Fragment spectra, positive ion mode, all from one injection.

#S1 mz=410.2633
strong (>30%): 196.132 [C11H18NO2+] 295.200 [C16H27N2O3+] 168.137 [C10H18NO+] 372.262
medium (5-30%): 197.134 296.206 267.204 [C15H27N2O2+] 116.071 [C5H10NO2+] 354.242 408.759 106.077 312.196 [C20H26NO2+ (loss of CH10N2O3)] 394.217 183.115 [C14H15+] 312.232 105.070 [C8H9+] 259.202 [C13H27N2O3+] 168.080 [C12H10N+] 147.043 [C9H7O2+] 289.091 226.164 260.233 [C13H30N3O2+] 137.062 392.743 133.099 257.202 [C17H25N2+] 395.302 135.027 176.077 408.212 171.073 185.131 [C14H17+] 263.141 [C19H19O+]
weak (<5%): 163.132 [C8H19O3+] 402.197 408.279
Result: Likely formula C21H35N3O5 ([M+H]+, ion C21H36N3O5+). Class: Carboxylic acids and derivatives. Retention 4.3 min.

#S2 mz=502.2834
strong (>30%): 502.283 [precursor]
medium (5-30%): 274.189 [C16H24N3O+] 371.242 144.080 [C10H10N+] 342.182 229.096 [C13H13N2O2+]
weak (<5%): 161.107 [C10H13N2+] 166.091 275.192 86.098 211.142 [C11H19N2O2+] 183.150 [C10H19N2O+] 215.145 [C12H23OS+] 201.100 [C12H13N2O+] 354.183 [C17H28N3O3S+] 162.113 273.123 464.251 104.055 133.086 499.198 229.152 [C11H21N2O3+] 372.245 500.394 181.098 403.212 [C21H31N4O2S+ (loss of C5H9NO)] 387.249 500.358 354.997 500.303 235.056 [C16H11S+] 328.222 80.947 351.188 [C22H27N2S+] 357.121 481.711
Result: Likely formula C26H39N5O3S ([M+H]+, ion C26H40N5O3S+). Class: Carboxylic acids and derivatives. Retention 4.3 min.
Structure candidates for C26H39N5O3S [M+H]+, most likely first: CCC(C)C(NC(=O)C1CCCN1C(=O)C(N)CCSC)C(=O)NCCc1c[nH]c2ccccc12 (in silico), p=12% | CSCCC(N)C(=O)N1CCCC1C(=O)NC(CC(C)C)C(=O)NCCc1c[nH]c2ccccc12 (in silico), p=6% | other, p=82%

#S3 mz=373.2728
strong (>30%): 355.259 [C24H35O2+ (loss of H2O)] 373.277
medium (5-30%): 213.163 [C16H21+] 356.265 81.071 371.257 130.083 159.113 145.101 [C11H13+] 195.978 353.247 173.134 354.251 133.100 [C10H13+] 77.042 231.172 [C16H23O+] 131.084 [C10H11+] 275.200 [C18H27O2+ (loss of C6H10O)] 355.219 161.131 [C12H17+] 325.133 371.171 199.144 211.147 [C16H19+] 298.130 318.213 145.053 353.663 194.944 187.085 107.085 [C8H11+] 335.237 357.264 109.110 232.099 245.158
Result: Composition C24H37O3+; not identified further. Class: Steroids and steroid derivatives. Retention 4.4 min.

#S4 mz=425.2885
strong (>30%): 371.254 [C24H35O3+ (loss of 3 H2O)] 353.244 [C24H33O2+ (loss of H8O4)] 389.261
medium (5-30%): 372.256 335.234 [C24H31O+ (loss of H10O5)] 235.151 [C11H23O5+] 145.101 [C11H13+] 387.256 133.103 390.268 181.122 [C11H17O2+] 135.117 [C10H15+] 201.124 423.206 159.114 195.134 226.169 95.081 293.188 [C21H25O+] 425.283 [precursor] 317.233 [C17H33O5+] 369.239 121.101 [C9H13+] 225.162 [C17H21+] 354.253 147.114 155.085 [C12H11+] 193.121 [C12H17O2+] 389.226 407.277 [C24H39O5+ (loss of H2O)] 107.085 [C8H11+] 211.148 [C16H19+] 275.204 401.161 423.252 157.100 [C12H13+]
Result: Likely formula C24H40O6 ([M+H]+, ion C24H41O6+). Class: Steroids and steroid derivatives. Retention 4.6 min.

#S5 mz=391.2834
strong (>30%): 355.262 [C24H35O2+ (loss of 2 H2O)] 373.273 [C24H37O3+ (loss of H2O)] 389.264 356.265 371.257
medium (5-30%): 159.115 [C12H15+] 353.249 391.283 [precursor] 337.253 [C24H33O+ (loss of 3 H2O)] 173.133 [C13H17+] 354.252 261.183 [C17H25O2+] 185.129 145.101 [C11H13+] 372.259 245.150 [C16H21O2+] 135.120 374.267 149.130 119.085 [C9H11+] 157.101 [C12H13+] 271.167 389.192 147.118 309.257 [C23H33+ (loss of CH6O4)] 247.170 [C16H23O2+] 263.161 [C16H23O3+] 273.181 [C18H25O2+] 121.101 [C9H13+] 196.118 227.140 133.097 207.136 [C13H19O2+] 293.227 [C22H29+ (loss of C2H10O4)] 197.136 199.147 [C15H19+]
Result: Composition C24H39O4+; not identified further. Class: Steroids and steroid derivatives. Retention 4.7 min.

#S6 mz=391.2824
strong (>30%): 355.261 [C24H35O2+ (loss of 2 H2O)] 371.256 373.271 [C24H37O3+ (loss of H2O)] 389.269 356.268
medium (5-30%): 353.250 391.282 [precursor] 337.250 [C24H33O+ (loss of 3 H2O)] 374.271 199.145 159.115 [C12H15+] 185.129 119.086 [C9H11+] 161.129 372.258 121.101 [C9H13+] 336.244 261.181 149.093 197.132 [C15H17+] 227.178 [C17H23+] 213.161 [C16H21+] 186.134 357.266 107.086 [C8H11+] 147.117 [C11H15+] 133.101 [C10H13+] 309.250 209.138 95.084 [C7H11+] 101.061 [C5H9O2+] 187.110 [C13H15O+] 335.242
weak (<5%): 375.210 241.154 225.165
Result: Composition C24H39O4+; not identified further. Class: Steroids and steroid derivatives. Retention 4.7 min.

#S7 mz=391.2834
strong (>30%): 373.272 [C24H37O3+ (loss of H2O)] 355.263 [C24H35O2+ (loss of 2 H2O)] 371.257 353.244 389.267
medium (5-30%): 374.282 356.267 391.281 [precursor] 145.100 [C11H13+] 372.256 335.234 159.118 107.086 [C8H11+] 207.138 [C13H19O2+] 337.246 213.163 [C16H21+] 161.130 [C12H17+] 173.134 143.085 [C11H11+] 95.085 [C7H11+] 147.120 131.086 [C10H11+] 389.204 375.286 231.171 [C16H23O+] 233.152 [C15H21O2+] 261.180 193.126 247.166 [C16H23O2+]
weak (<5%): 209.129 135.118 354.247 249.184 [C16H25O2+] 187.144 357.268 235.163
Result: Composition C24H39O4+; not identified further. Class: Steroids and steroid derivatives. Retention 4.9 min.

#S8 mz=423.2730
strong (>30%): 405.262 [C24H37O5+ (loss of H2O)] 423.272 [precursor]
medium (5-30%): 341.246 [C23H33O2+ (loss of CH6O4)] 406.266 130.067 293.186 [C21H25O+] 387.251 [C24H35O4+ (loss of 2 H2O)] 371.258 351.232 [C24H31O2+ (loss of H8O4)] 421.251 389.268 181.120 323.233 [C23H31O+] 131.085 [C10H11+] 333.223 [C17H33O6+ (loss of C7H6)]
weak (<5%): 247.168 [C16H23O2+] 359.256 [C23H35O3+ (loss of CH2O2 + H2O)] 407.275 227.184 342.245 175.144 117.068 372.245 171.114 249.184 169.098 345.249 121.103 193.123 403.245 155.089 183.108 243.149 251.174 279.234 151.107
Result: Composition C24H39O6+; not identified further. Retention 5.4 min.

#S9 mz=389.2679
strong (>30%): 389.264 [precursor] 371.257 [C24H35O3+ (loss of H2O)] 353.247 [C24H33O2+ (loss of 2 H2O)]
medium (5-30%): 335.234 [C24H31O+ (loss of 3 H2O)] 355.266 369.241 147.117 [C11H15+] 387.243 373.275 159.117 [C12H15+] 354.252 121.103 173.135 109.101 [C8H13+] 372.258 171.117 [C13H15+] 133.102 387.204 291.159 [C17H23O4+ (loss of C7H14)] 107.086 [C8H11+] 199.149 301.221
weak (<5%): 181.128 343.266 351.223 193.126 351.175 191.143 [C13H19O+] 213.163 [C16H21+] 157.094 356.266 175.149 228.146 204.067 145.098 187.110 [C13H15O+]
Result: Composition C24H37O4+; not identified further. Class: Steroids and steroid derivatives. Retention 5.5 min.

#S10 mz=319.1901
strong (>30%): 165.090 [C10H13O2+] 203.107 [C13H15O2+]
medium (5-30%): 301.182 283.170 [C19H23O2+ (loss of 2 H2O)] 189.086 205.120 [C13H17O2+] 263.061 163.075 [C10H11O2+] 217.116 169.095 175.102 166.094 149.091 131.860 192.106 155.088 257.154 [C17H21O2+ (loss of C2H6O2)] 189.107 123.041 317.187 184.938 188.154 219.079 237.154 306.180 112.080 284.175 273.758 93.072 179.071 203.141 [C14H19O+] 221.762 150.092 202.095 291.151 97.064 [C6H9O+]
Result: Composition C19H27O4+; not identified further. Retention 5.5 min.

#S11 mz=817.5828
strong (>30%): 373.272 [C24H37O3+] 355.262 [C24H35O2+]
medium (5-30%): 374.276 817.582 [precursor] 356.265 799.573 [C48H79O9+ (loss of H2O)] 391.284 [C24H39O4+] 247.166 [C16H23O2+]
weak (<5%): 375.278 337.250 800.574 245.153 213.162 261.185 353.247 392.291 211.147
Result: Composition C48H81O10+; not identified further. Class: Steroids and steroid derivatives. Retention 5.5 min.
Structure candidates for C24H40O5 [2M+H]+, most likely first: cholic acid, CC(CCC(=O)O)C1CCC2C3C(O)CC4CC(O)CCC4(C)C3CC(O)C12C, p=30% | other, p=70%

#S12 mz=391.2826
strong (>30%): 355.261 [C24H35O2+ (loss of 2 H2O)] 373.273 [C24H37O3+ (loss of H2O)]
medium (5-30%): 356.264 374.276 213.163 [C16H21+] 391.283 161.130 [C12H17+] 147.116 [C11H15+] 207.137 [C13H19O2+] 247.168 [C16H23O2+] 159.116 [C12H15+] 245.155 353.242 121.100 [C9H13+] 199.145 231.171
weak (<5%): 371.254 145.099 [C11H13+] 175.150 157.099 389.277 133.102 261.185 173.131 337.257 193.122 185.131 259.176 135.115 187.150 211.145 107.083 149.094 119.084 273.181 227.138
Result: Composition C24H39O4+; not identified further. Class: Steroids and steroid derivatives. Possibly formed in the source. Retention 5.6 min.

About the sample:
Organism: Mus musculus
Acquired on: maXis
Preparation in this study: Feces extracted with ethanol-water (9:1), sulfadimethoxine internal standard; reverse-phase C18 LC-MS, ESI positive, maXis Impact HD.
Antibiotics: none
Material: feces
Strain: C57Bl/6
Method: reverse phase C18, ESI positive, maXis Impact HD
Health: FVB, NASH driven HCC
Time: 5 months
Treatment: high-fat diet
Extract: ethanol-water (9:1)
Data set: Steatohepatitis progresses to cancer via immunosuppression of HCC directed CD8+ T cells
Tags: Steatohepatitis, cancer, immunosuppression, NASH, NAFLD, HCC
